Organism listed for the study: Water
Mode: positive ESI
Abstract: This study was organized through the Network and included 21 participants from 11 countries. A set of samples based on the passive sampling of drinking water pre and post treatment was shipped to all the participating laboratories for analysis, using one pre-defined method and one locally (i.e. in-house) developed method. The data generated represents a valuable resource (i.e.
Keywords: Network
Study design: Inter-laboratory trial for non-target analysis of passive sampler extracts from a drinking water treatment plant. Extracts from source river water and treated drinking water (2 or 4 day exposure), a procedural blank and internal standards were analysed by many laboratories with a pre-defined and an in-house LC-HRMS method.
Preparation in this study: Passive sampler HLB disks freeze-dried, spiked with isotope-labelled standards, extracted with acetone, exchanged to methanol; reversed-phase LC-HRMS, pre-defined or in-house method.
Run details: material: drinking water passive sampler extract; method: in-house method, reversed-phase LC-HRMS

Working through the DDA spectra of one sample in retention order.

add_spectrum(title=1, rt_sec=1799, charge="1+", pepmass=156.1747, peak_mz=[58.066, 74.097, 95.049, 95.086, 100.112, 102.092, 116.143, 126.128, 140.143, 141.152], intensity=[15, 12, 11, 14, 16, 9, 9, 100, 79, 42], ion=["C3H8N+", "C4H12N+", "", "", "C6H14N+", "", "C7H18N+", "C8H16N+", "C9H18N+", ""])
Result: Ion formula C10H22N+; adduct and structure open.

add_spectrum(title=2, rt_sec=1799, charge="1+", pepmass=532.3841, peak_mz=[57.071, 87.045, 89.060, 100.112, 121.065, 133.086, 147.080, 165.091, 233.190, 277.215], intensity=[50, 10, 100, 80, 32, 55, 10, 25, 20, 21], ion=["C4H9+", "C4H7O2+", "", "", "C8H9O+", "", "C10H11O+", "C10H13O2+", "C16H25O+", "C18H29O2+"])
Result: Ion formula C28H54NO8+; adduct and structure open.

add_spectrum(title=3, rt_sec=1799, charge="1+", pepmass=149.0233, peak_mz=[59.050, 64.928, 65.039, 73.066, 93.033, 105.034, 121.029, 123.964, 124.968, 149.023], intensity=[5, 1, 3, 5, 2, 3, 14, 3, 2, 100], ion=["", "", "C5H5+", "", "C6H5O+", "C7H5O+", "C7H5O2+", "", "", "C8H5O3+ (precursor)"])
Result: Ion formula C8H5O3+; adduct and structure open. May be an in-source fragment.

add_spectrum(title=4, rt_sec=1800, charge="1+", pepmass=172.1331, peak_mz=[58.066, 67.055, 74.061, 86.060, 99.081, 100.112, 109.101, 126.091, 130.159, 172.133], intensity=[27, 30, 100, 17, 38, 89, 67, 41, 27, 17], ion=["", "C5H7+", "", "", "C6H11O+", "", "C8H13+", "", "", "C9H18NO2+ (precursor)"])
Result: Ion formula C9H18NO2+; adduct and structure open.

add_spectrum(title=5, rt_sec=1800, charge="1+", pepmass=196.1695, peak_mz=[67.055, 84.045, 95.086, 196.170], intensity=[1, 1, 1, 100], ion=["C5H7+", "C4H6NO+", "C7H11+", "C12H22NO+ (precursor)"])
Result: Ion formula C12H22NO+; adduct and structure open.

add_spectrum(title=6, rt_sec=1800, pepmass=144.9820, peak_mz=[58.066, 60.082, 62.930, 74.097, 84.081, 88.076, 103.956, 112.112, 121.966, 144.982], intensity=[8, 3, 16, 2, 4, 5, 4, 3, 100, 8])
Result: Unknown.

add_spectrum(title=7, rt_sec=1800, charge="1+", pepmass=126.1279, peak_mz=[55.055, 58.066, 59.069, 86.097, 126.128], intensity=[3, 100, 3, 36, 27], ion=["", "C3H8N+", "", "C5H12N+", "C8H16N+ (precursor)"])
Result: Ion formula C8H16N+; adduct and structure open. May be an in-source fragment.

add_spectrum(title=8, rt_sec=1801, charge="1+", pepmass=438.3786, peak_mz=[57.071, 69.045, 89.060, 90.064, 133.086, 151.096, 177.112, 239.149, 383.308, 421.360], intensity=[5, 7, 100, 4, 58, 5, 6, 12, 6, 15], ion=["C4H9+", "", "", "", "", "C6H15O4+", "", "C10H23O6+", "", ""])
Result: C23H52NO6+; most likely C23H48O6 as [M+NH4]+. No structure assigned. Class: Organooxygen compounds.
Candidates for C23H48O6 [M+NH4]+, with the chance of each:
2-[2-[2-[2-(2-tridecoxyethoxy)ethoxy]ethoxy]ethoxy]ethanol, CCCCCCCCCCCCCOCCOCCOCCOCCOCCO (0.30)
not listed (0.70)

add_spectrum(title=9, rt_sec=1801, charge="1+", pepmass=225.1960, peak_mz=[69.045, 90.977, 95.061, 117.979, 207.185, 208.189, 225.196], intensity=[6, 3, 4, 2, 100, 13, 52], ion=["C3H5N2+", "", "", "", "C13H23N2+", "", "C13H25N2O+ (precursor)"])
Result: C13H25N2O+; most likely C13H24N2O as [M+H]+. No structure assigned.
Candidates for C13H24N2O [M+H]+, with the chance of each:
1-(1H-imidazol-2-yl)decan-1-ol, CCCCCCCCCC(O)c1ncc[nH]1 (0.36)
1-(1H-imidazol-2-yl)decan-2-ol, CCCCCCCCC(O)Cc1ncc[nH]1 (0.12)
CCCCCCCCCC(O)c1cnc[nH]1 (in silico) (0.04)
not listed (0.48)

add_spectrum(title=10, rt_sec=1802, charge="1+", pepmass=114.1280, peak_mz=[55.055, 58.066, 69.071, 70.066, 71.086, 97.102, 114.128], intensity=[8, 1, 6, 1, 2, 2, 100], ion=["C4H7+", "C3H8N+", "C5H9+", "C4H8N+", "C5H11+", "C7H13+", "C7H16N+ (precursor)"])
Result: C7H16N+; most likely C7H15N as [M+H]+. No structure assigned.
Candidates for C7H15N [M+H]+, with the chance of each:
Azocane, C1CCCNCCC1 (0.10)
2,6-Dimethylpiperidine, CC1CCCC(C)N1 (0.04)
hept-6-en-1-amine, C=CCCCCCN (0.03)
N-ethenyl-3-methylbutan-1-amine, C=CNCCC(C)C (0.03)
not listed (0.80)

add_spectrum(title=11, rt_sec=1803, charge="1+", pepmass=156.1747, peak_mz=[55.055, 58.066, 69.071, 72.081, 74.097, 83.086, 126.128, 140.143, 141.151, 156.175], intensity=[3, 8, 3, 3, 2, 1, 7, 4, 3, 100], ion=["C4H7+", "C3H8N+", "C5H9+", "C4H10N+", "C4H12N+", "C6H11+", "C8H16N+", "C9H18N+", "", "C10H22N+ (precursor)"])
Result: Ion formula C10H22N+; adduct and structure open.
Candidates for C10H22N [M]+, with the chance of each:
1,1,4,4-tetramethylazepan-1-ium, CC1(C)CCC[N+](C)(C)CC1 (0.10)
1,1,2,2,3,3-hexamethylpyrrolidin-1-ium, CC1(C)CC[N+](C)(C)C1(C)C (0.04)
not listed (0.86)

add_spectrum(title=12, rt_sec=1803, charge="1+", pepmass=130.1591, peak_mz=[53.003, 57.071, 57.948, 58.066, 72.081, 74.097, 85.102, 103.087, 130.159], intensity=[1, 20, 1, 2, 4, 2, 44, 4, 100], ion=["", "C4H9+", "", "C3H8N+", "C4H10N+", "C4H12N+", "C6H13+", "", "C8H20N+ (precursor)"])
Result: Ion formula C8H20N+; adduct and structure open. Class: Organonitrogen compounds.

add_spectrum(title=13, rt_sec=1804, charge="1+", pepmass=664.4631, peak_mz=[57.071, 87.045, 89.060, 121.065, 133.086, 147.080, 165.091, 177.112, 233.190, 277.216], intensity=[58, 19, 100, 14, 52, 10, 11, 8, 19, 20], ion=["C4H9+", "C4H7O2+", "C4H9O2+", "C8H9O+", "C6H13O3+", "C10H11O+", "C10H13O2+", "C8H17O4+", "C16H25O+", "C18H29O2+"])
Result: C34H66NO11+; most likely C34H62O11 as [M+NH4]+. No structure assigned.
Candidates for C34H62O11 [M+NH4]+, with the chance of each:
Oxtoxynol-10, CC(C)(C)CC(C)(C)c1ccc(OCCOCCOCCOCCOCCOCCOCCOCCOCCOCCO)cc1 (0.48)
CCCCCCCCc1ccc(OCCOCCOCCOCCOCCOCCOCCOCCOCCOCCO)cc1 (0.10)
not listed (0.42)

add_spectrum(title=14, rt_sec=1804, charge="1+", pepmass=620.4367, peak_mz=[57.071, 87.045, 89.060, 121.065, 133.086, 147.080, 165.091, 177.112, 233.190, 277.216], intensity=[52, 15, 100, 16, 51, 10, 14, 8, 22, 23], ion=["C4H9+", "C4H7O2+", "C4H9O2+", "C8H9O+", "C6H13O3+", "C10H11O+", "C10H13O2+", "C8H17O4+", "C16H25O+", "C18H29O2+"])
Result: C32H62NO10+; most likely C32H58O10 as [M+NH4]+. No structure assigned.
Candidates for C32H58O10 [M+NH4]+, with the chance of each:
Igepal CA, CC(C)(C)CC(C)(C)c1ccc(OCCOCCOCCOCCOCCOCCOCCOCCOCCO)cc1 (0.48)
CCCCCCCCc1ccc(OCCOCCOCCOCCOCCOCCOCCOCCOCCO)cc1 (0.10)
not listed (0.42)

add_spectrum(title=15, rt_sec=1804, charge="1+", pepmass=315.2316, peak_mz=[81.070, 93.070, 109.101, 135.117, 181.122, 193.122, 233.153, 235.169, 259.169, 315.231], intensity=[33, 51, 20, 59, 20, 100, 16, 19, 41, 88], ion=["C6H9+", "C7H9+", "C8H13+", "C10H15+", "C11H17O2+", "C12H17O2+", "C15H21O2+", "C15H23O2+", "C17H23O2+", "C21H31O2+ (precursor)"])
Result: C21H31O2+; most likely C21H30O2 as [M+H]+. No structure assigned.
Candidates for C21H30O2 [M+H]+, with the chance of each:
delta9-Tetrahydrocannabinol, CCCCCc1cc(O)c2c(c1)OC(C)(C)C1CCC(C)=CC21 (0.21)
Cannabidiol, C=C(C)C1CCC(C)=CC1c1c(O)cc(CCCCC)cc1O (0.19)
Isotetrahydrocannabinol, C=C(C)C1CCC2(C)CC1c1c(O)cc(CCCCC)cc1O2 (0.04)
C=C(C)C1CCC=C(C)C1c1c(O)cc(CCCCC)cc1O (0.04)
CC=CC1CCC(C)=CC1c1c(O)cc(CCCCC)cc1O (0.04)
not listed (0.48)

add_spectrum(title=16, rt_sec=1805, charge="1+", pepmass=130.1591, peak_mz=[57.071, 58.066, 72.081, 74.097, 85.102, 86.105, 103.087, 112.113, 130.159], intensity=[26, 5, 6, 2, 54, 2, 7, 1, 100], ion=["C4H9+", "C3H8N+", "C4H10N+", "", "C6H13+", "", "", "", "C8H20N+ (precursor)"])
Result: Ion formula C8H20N+; adduct and structure open. Class: Organonitrogen compounds.

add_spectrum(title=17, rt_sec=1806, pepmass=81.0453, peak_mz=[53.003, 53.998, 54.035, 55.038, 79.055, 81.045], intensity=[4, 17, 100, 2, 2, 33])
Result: Unknown.

add_spectrum(title=18, rt_sec=1807, charge="1+", pepmass=196.1695, peak_mz=[69.071, 74.097, 79.055, 83.086, 97.101, 141.000, 158.154], intensity=[35, 36, 25, 39, 31, 32, 100], ion=["C5H9+", "C4H12N+", "C6H7+", "C6H11+", "C7H13+", "", "C9H20NO+"])
Result: Ion formula C12H22NO+; adduct and structure open.

add_spectrum(title=19, rt_sec=1808, charge="1+", pepmass=315.2314, peak_mz=[81.070, 93.070, 109.101, 135.117, 181.122, 193.122, 233.153, 235.169, 259.169, 315.231], intensity=[27, 46, 14, 57, 19, 88, 18, 22, 41, 100], ion=["C6H9+", "C7H9+", "C8H13+", "C10H15+", "C11H17O2+", "C12H17O2+", "C15H21O2+", "C15H23O2+", "C17H23O2+", "C21H31O2+ (precursor)"])
Result: C21H31O2+; most likely C21H30O2 as [M+H]+. No structure assigned.
Candidates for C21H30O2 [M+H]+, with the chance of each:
delta9-Tetrahydrocannabinol, CCCCCc1cc(O)c2c(c1)OC(C)(C)C1CCC(C)=CC21 (0.21)
Cannabidiol, C=C(C)C1CCC(C)=CC1c1c(O)cc(CCCCC)cc1O (0.19)
Isotetrahydrocannabinol, C=C(C)C1CCC2(C)CC1c1c(O)cc(CCCCC)cc1O2 (0.04)
C=C(C)C1CCC=C(C)C1c1c(O)cc(CCCCC)cc1O (0.04)
CC=CC1CCC(C)=CC1c1c(O)cc(CCCCC)cc1O (0.04)
not listed (0.48)

add_spectrum(title=20, rt_sec=1808, charge="1+", pepmass=156.1747, peak_mz=[58.066, 74.097, 84.081, 95.049, 95.086, 100.112, 116.144, 126.128, 140.143, 141.151], intensity=[13, 14, 8, 14, 11, 17, 12, 100, 83, 45], ion=["C3H8N+", "C4H12N+", "C5H10N+", "", "", "C6H14N+", "C7H18N+", "C8H16N+", "C9H18N+", ""])
Result: Ion formula C10H22N+; adduct and structure open.
Candidates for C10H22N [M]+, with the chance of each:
1,1,4,4-tetramethylazepan-1-ium, CC1(C)CCC[N+](C)(C)CC1 (0.09)
1,1,2,2,3,3-hexamethylpyrrolidin-1-ium, CC1(C)CC[N+](C)(C)C1(C)C (0.04)
not listed (0.87)

add_spectrum(title=21, rt_sec=1809, charge="1+", pepmass=532.3841, peak_mz=[57.071, 87.045, 89.060, 100.112, 121.065, 133.086, 147.080, 165.091, 233.190, 277.216], intensity=[52, 10, 100, 94, 30, 58, 10, 27, 22, 27], ion=["C4H9+", "C4H7O2+", "", "", "C8H9O+", "", "C10H11O+", "C10H13O2+", "C16H25O+", "C18H29O2+"])
Result: Ion formula C28H54NO8+; adduct and structure open. Class: Benzene and substituted derivatives.

add_spectrum(title=22, rt_sec=1809, charge="1+", pepmass=172.1330, peak_mz=[58.066, 67.055, 74.061, 86.061, 89.071, 99.081, 100.112, 109.101, 126.091, 130.159], intensity=[28, 24, 100, 16, 15, 34, 90, 63, 33, 22], ion=["", "C5H7+", "", "", "", "C6H11O+", "", "C8H13+", "", ""])
Result: Ion formula C9H18NO2+; adduct and structure open.

add_spectrum(title=23, rt_sec=1810, charge="1+", pepmass=196.1695, peak_mz=[81.070, 84.045, 95.086, 196.169], intensity=[1, 1, 1, 100], ion=["C6H9+", "C4H6NO+", "C7H11+", "C12H22NO+ (precursor)"])
Result: Ion formula C12H22NO+; adduct and structure open.

add_spectrum(title=24, rt_sec=1810, charge="1+", pepmass=126.1279, peak_mz=[55.055, 58.066, 59.069, 84.082, 86.097, 126.128], intensity=[2, 100, 3, 3, 43, 26], ion=["", "C3H8N+", "", "", "C5H12N+", "C8H16N+ (precursor)"])
Result: Ion formula C8H16N+; adduct and structure open. May be an in-source fragment.

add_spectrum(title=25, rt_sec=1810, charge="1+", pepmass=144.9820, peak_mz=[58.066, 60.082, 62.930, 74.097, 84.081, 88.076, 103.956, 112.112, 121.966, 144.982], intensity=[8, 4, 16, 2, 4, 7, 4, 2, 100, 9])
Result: No confident match or formula.

add_spectrum(title=26, rt_sec=1811, charge="1+", pepmass=225.1959, peak_mz=[69.045, 90.977, 95.060, 207.185, 208.189, 225.196], intensity=[7, 3, 4, 100, 13, 51], ion=["C3H5N2+", "", "C5H7N2+", "C13H23N2+", "", "C13H25N2O+ (precursor)"])
Result: C13H25N2O+; most likely C13H24N2O as [M+H]+. No structure assigned.
Candidates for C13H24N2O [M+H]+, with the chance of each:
1-(1H-imidazol-2-yl)decan-1-ol, CCCCCCCCCC(O)c1ncc[nH]1 (0.36)
1-(1H-imidazol-2-yl)decan-2-ol, CCCCCCCCC(O)Cc1ncc[nH]1 (0.12)
CCCCCCCCCC(O)c1cnc[nH]1 (in silico) (0.04)
not listed (0.48)

add_spectrum(title=27, rt_sec=1811, charge="1+", pepmass=114.1280, peak_mz=[55.055, 58.066, 69.071, 70.066, 71.086, 74.097, 97.102, 98.096, 114.128], intensity=[7, 1, 6, 2, 2, 1, 3, 1, 100], ion=["C4H7+", "C3H8N+", "C5H9+", "C4H8N+", "C5H11+", "C4H12N+", "C7H13+", "C6H12N+", "C7H16N+ (precursor)"])
Result: C7H16N+; most likely C7H15N as [M+H]+. No structure assigned.
Candidates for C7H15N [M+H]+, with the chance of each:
Azocane, C1CCCNCCC1 (0.10)
2,6-Dimethylpiperidine, CC1CCCC(C)N1 (0.04)
hept-6-en-1-amine, C=CCCCCCN (0.03)
N-ethenyl-3-methylbutan-1-amine, C=CNCCC(C)C (0.03)
not listed (0.80)

add_spectrum(title=28, rt_sec=1812, charge="1+", pepmass=156.1747, peak_mz=[55.055, 58.066, 69.071, 72.081, 74.097, 100.112, 126.128, 140.143, 141.151, 156.175], intensity=[2, 9, 3, 2, 3, 1, 7, 5, 3, 100], ion=["C4H7+", "C3H8N+", "C5H9+", "C4H10N+", "C4H12N+", "C6H14N+", "C8H16N+", "C9H18N+", "", "C10H22N+ (precursor)"])
Result: Ion formula C10H22N+; adduct and structure open.
Candidates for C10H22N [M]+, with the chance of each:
1,1,4,4-tetramethylazepan-1-ium, CC1(C)CCC[N+](C)(C)CC1 (0.10)
1,1,2,2,3,3-hexamethylpyrrolidin-1-ium, CC1(C)CC[N+](C)(C)C1(C)C (0.04)
not listed (0.86)

add_spectrum(title=29, rt_sec=1813, charge="1+", pepmass=130.1591, peak_mz=[51.037, 57.071, 58.066, 72.081, 74.097, 85.102, 103.087, 130.159], intensity=[1, 22, 2, 2, 2, 41, 4, 100], ion=["", "C4H9+", "C3H8N+", "C4H10N+", "C4H12N+", "C6H13+", "", "C8H20N+ (precursor)"])
Result: Ion formula C8H20N+; adduct and structure open. Class: Organonitrogen compounds.

add_spectrum(title=30, rt_sec=1813, charge="1+", pepmass=664.4628, peak_mz=[57.071, 87.045, 89.060, 121.065, 133.086, 147.080, 165.091, 177.112, 233.190, 277.216], intensity=[52, 17, 100, 15, 50, 9, 10, 8, 22, 25], ion=["C4H9+", "C4H7O2+", "C4H9O2+", "C8H9O+", "C6H13O3+", "C10H11O+", "C10H13O2+", "C8H17O4+", "C16H25O+", "C18H29O2+"])
Result: C34H66NO11+; most likely C34H62O11 as [M+NH4]+. No structure assigned.
Candidates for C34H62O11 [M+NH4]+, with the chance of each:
Oxtoxynol-10, CC(C)(C)CC(C)(C)c1ccc(OCCOCCOCCOCCOCCOCCOCCOCCOCCOCCO)cc1 (0.48)
CCCCCCCCc1ccc(OCCOCCOCCOCCOCCOCCOCCOCCOCCOCCO)cc1 (0.10)
not listed (0.42)
